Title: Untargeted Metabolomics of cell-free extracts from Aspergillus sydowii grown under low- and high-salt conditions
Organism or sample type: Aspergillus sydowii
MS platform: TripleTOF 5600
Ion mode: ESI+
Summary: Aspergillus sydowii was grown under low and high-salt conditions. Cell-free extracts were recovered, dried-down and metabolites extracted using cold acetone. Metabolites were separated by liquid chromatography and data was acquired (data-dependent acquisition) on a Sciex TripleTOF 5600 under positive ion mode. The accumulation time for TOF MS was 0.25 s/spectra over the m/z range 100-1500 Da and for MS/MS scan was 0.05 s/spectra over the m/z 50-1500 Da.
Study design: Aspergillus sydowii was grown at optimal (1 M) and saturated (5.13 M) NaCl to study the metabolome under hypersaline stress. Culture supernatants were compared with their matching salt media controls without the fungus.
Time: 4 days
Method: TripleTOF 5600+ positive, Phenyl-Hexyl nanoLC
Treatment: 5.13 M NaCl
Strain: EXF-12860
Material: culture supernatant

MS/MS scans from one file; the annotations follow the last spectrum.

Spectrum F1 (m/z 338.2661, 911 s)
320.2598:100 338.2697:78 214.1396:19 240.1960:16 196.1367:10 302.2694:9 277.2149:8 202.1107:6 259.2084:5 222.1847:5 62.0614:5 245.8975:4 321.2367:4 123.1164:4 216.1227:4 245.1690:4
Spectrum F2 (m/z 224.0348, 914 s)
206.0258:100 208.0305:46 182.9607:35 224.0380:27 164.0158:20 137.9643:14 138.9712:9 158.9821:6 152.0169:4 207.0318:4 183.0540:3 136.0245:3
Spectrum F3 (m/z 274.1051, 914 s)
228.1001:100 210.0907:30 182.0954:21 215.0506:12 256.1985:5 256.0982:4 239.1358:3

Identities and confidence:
F1 (338.2661): Composition C20H36NO3+; not identified further.
Peaks:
  222.1847 C14H24NO+
  240.1960 C14H26NO2+ (loss of C6H10O)
  277.2149 C18H29O2+ (loss of C2H7NO)
  320.2598 C20H34NO2+ (loss of H2O)
  338.2697 C20H36NO3+ precursor
F2 (224.0348): Ion C10H10NO3S+, likely [M+H]+ of C10H9NO3S; structure open.
Structure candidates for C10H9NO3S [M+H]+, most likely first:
  O=C(O)CCn1c(=O)sc2ccccc21 (45%)
  2-(3-oxo-4H-1,4-benzothiazin-2-yl)acetic acid, O=C(O)CC1Sc2ccccc2NC1=O (17%)
  3-(2-Thioxo-benzooxazol-3-yl)-propionic acid, O=C(O)CCn1c(=S)oc2ccccc21 (5%)
  3-(3-oxo-2,1-benzothiazol-1-yl)propanoic acid, O=C(O)CCn1sc(=O)c2ccccc21 (3%)
  something else (30%)
Peaks:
  152.0169 C7H6NOS+ (loss of C3H4O2)
  164.0158 C8H6NOS+ (loss of C2H4O2)
  206.0258 C10H8NO2S+ (loss of H2O)
  224.0380 C10H10NO3S+ precursor
F3 (274.1051): Ion C15H16NO4+, likely [M+H]+ of C15H15NO4; structure open.
Peaks:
  182.0954 C13H12N+ (loss of C2H4O4)
  210.0907 C14H12NO+ (loss of CH2O2 + H2O)
  228.1001 C14H14NO2+ (loss of CH2O2)
